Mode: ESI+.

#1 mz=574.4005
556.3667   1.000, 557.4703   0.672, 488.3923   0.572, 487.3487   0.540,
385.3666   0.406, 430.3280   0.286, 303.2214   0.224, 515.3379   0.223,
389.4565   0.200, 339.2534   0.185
Not annotated. Elutes at 321 s.

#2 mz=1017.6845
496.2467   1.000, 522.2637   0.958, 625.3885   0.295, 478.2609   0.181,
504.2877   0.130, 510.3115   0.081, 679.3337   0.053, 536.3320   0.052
No annotation. Elutes at 455 s.

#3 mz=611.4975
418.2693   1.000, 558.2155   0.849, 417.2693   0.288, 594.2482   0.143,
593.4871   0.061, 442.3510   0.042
Unknown. Elutes at 554 s.

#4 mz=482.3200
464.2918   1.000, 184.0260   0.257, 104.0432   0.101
Unknown. Elutes at 412 s.

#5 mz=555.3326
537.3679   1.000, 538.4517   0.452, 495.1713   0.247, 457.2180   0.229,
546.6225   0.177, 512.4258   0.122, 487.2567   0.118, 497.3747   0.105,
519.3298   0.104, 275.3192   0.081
Unknown. Elutes at 337 s.

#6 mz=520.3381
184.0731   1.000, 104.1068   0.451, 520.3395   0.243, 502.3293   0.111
[M+H]+ of LPC 18:2, C26H50NO7P (rule-based lipid annotation). The chain is known only by its carbons and double bonds. Elutes at 414 s.
Peak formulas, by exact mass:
- 104.1068 C5H14NO+
- 184.0731 C5H15NO4P+
- 502.3293 C26H49NO6P+
- 520.3395 C26H51NO7P+ (precursor)

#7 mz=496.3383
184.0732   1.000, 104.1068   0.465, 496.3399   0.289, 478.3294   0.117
lysophosphatidylcholine; LPC 16:0; C24H50NO7P; [M+H]+. The spectrum gives chain length, not branching or attachment site. Elutes at 450 s.
Peak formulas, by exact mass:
- 104.1068 C5H14NO+
- 184.0732 C5H15NO4P+
- 478.3294 C24H49NO6P+
- 496.3399 C24H51NO7P+ (precursor)

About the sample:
Source: Homo sapiens
Mass spectrometer: LTQ Velos ETD
Study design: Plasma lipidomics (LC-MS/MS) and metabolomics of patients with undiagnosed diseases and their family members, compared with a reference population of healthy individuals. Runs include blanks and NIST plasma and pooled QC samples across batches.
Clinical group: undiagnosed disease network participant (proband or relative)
Material: blood plasma
Method: LC-MS/MS lipidomics, positive mode
Data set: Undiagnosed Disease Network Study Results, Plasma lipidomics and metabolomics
